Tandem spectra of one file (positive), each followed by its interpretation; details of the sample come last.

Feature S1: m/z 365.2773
81.070 | 80 = C6H9+; 85.084 | 38; 91.054 | 49 = C7H7+; 95.086 | 78 = C7H11+; 97.064 | 60; 109.101 | 80 = C8H13+; 126.052 | 191 = C4H9NNaO2+; 127.083 | 39; 135.103 | 39; 136.080 | 45; 143.083 | 42; 151.035 | 38; 168.079 | 45; 173.054 | 44; 178.115 | 38; 179.102 | 45; 183.178 | 76; 188.055 | 41; 192.134 | 39; 197.091 | 38; 200.110 | 39; 217.073 | 39; 237.072 | 44; 240.233 | 1000 = C15H30NO+ (loss of C4H8NNaO2); 241.236 | 196; 262.214 | 370 = C15H29NNaO+ (loss of C4H9NO2); 263.217 | 60; 290.174 | 50; 307.272 | 917 = C17H36N2NaO+ (loss of C2H2O2); 308.273 | 167; 309.277 | 68; 314.192 | 44; 319.150 | 49; 321.169 | 53; 330.244 | 41; 365.277 | 235 = precursor
Annotation: Lauramidopropyl betaine, CCCCCCCCCCCC(=O)NCCC[N+](C)(C)CC(=O)[O-] or a close isomer (C19H38N2O3, [M+Na]+). Class: Carboxylic acids and derivatives. (p = 0.92). Eluted at 4.7 min.
Structure candidates for C19H38N2O3 [M+Na]+, most likely first: Lauramidopropyl betaine, CCCCCCCCCCCC(=O)NCCC[N+](C)(C)CC(=O)[O-], p=92%; none of these, p=8%

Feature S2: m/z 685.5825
240.233 | 1000 = C15H30NO+; 241.235 | 160; 343.295 | 101 = C19H39N2O3+; 344.298 | 33
Annotation: Composition C38H77N4O6+; not identified further. (p = 0.97). Eluted at 4.7 min.
Structure candidates for C19H38N2O3 [2M+H]+, most likely first: Lauramidopropyl betaine, CCCCCCCCCCCC(=O)NCCC[N+](C)(C)CC(=O)[O-], p=30%; none of these, p=70%

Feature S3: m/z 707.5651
93.058 | 38; 125.097 | 35; 126.053 | 97 = C4H9NNaO2+; 127.076 | 37; 133.100 | 41; 137.064 | 39; 159.115 | 41; 184.070 | 41 = C5H11N3NaO3+; 201.143 | 36; 208.113 | 39; 224.104 | 36; 240.232 | 246 = C15H30NO+; 241.187 | 36; 259.139 | 45; 262.215 | 168 = C15H29NNaO+; 307.157 | 39; 307.272 | 172; 308.272 | 38; 312.802 | 36; 317.167 | 36; 343.290 | 43; 344.202 | 37; 365.279 | 1000; 366.281 | 184; 367.285 | 36; 399.256 | 36; 410.271 | 38; 419.193 | 49; 433.299 | 43 = C18H42N4NaO6+; 451.229 | 36; 521.334 | 38; 653.314 | 39; 662.395 | 48; 705.357 | 40; 705.425 | 43; 705.473 | 45
Annotation: Composition C38H76N4NaO6+; not identified further. Class: Carboxylic acids and derivatives. (p = 0.98). Eluted at 4.8 min.

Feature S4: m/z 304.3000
91.054 | 830 = C7H7+; 92.058 | 55; 121.087 | 21; 136.110 | 20; 212.237 | 1000 = C14H30N+ (loss of C7H8); 213.241 | 250; 304.300 | 600 = precursor
Annotation: Benzododecinium, CCCCCCCCCCCC[N+](C)(C)Cc1ccccc1 or a close isomer (C21H38N, [M]+). Class: Benzene and substituted derivatives. (p = 0.96). Eluted at 5.8 min.
Structure candidates for C21H38N [M]+, most likely first: Benzododecinium, CCCCCCCCCCCC[N+](C)(C)Cc1ccccc1, p=96%; none of these, p=4%

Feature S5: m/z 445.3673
99.073 | 65; 110.058 | 73; 111.082 | 169; 121.096 | 73; 125.061 | 89; 127.058 | 64; 134.121 | 58; 137.099 | 62; 145.101 | 60 = C11H13+; 147.117 | 83 = C11H15+; 151.073 | 62; 153.090 | 91 = C9H13O2+; 175.156 | 58; 199.117 | 65; 199.159 | 120; 200.827 | 71; 205.185 | 60; 206.190 | 73; 207.032 | 64; 225.165 | 74 = C17H21+; 238.162 | 64; 239.236 | 67 = C16H31O+; 268.266 | 62; 285.011 | 60; 300.240 | 58; 311.294 | 1000 = C20H39O2+ (loss of C9H10O); 312.298 | 194; 322.198 | 60; 324.990 | 60; 326.858 | 65; 342.994 | 74; 359.031 | 80; 409.338 | 91; 409.396 | 76; 427.354 | 64; 443.299 | 60
Annotation: Composition C29H49O3+; not identified further. (p = 0.96). Eluted at 7.7 min.

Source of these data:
Sample origin: Homo sapiens
Mass spectrometer: maXis
Clinical group: transplant recipients, chronic illness
Method: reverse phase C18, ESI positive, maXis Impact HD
Side: Left
Treatment: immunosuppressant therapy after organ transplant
Extract: methanol 100%
Material: hand skin swab
Time: clinic visit
Title: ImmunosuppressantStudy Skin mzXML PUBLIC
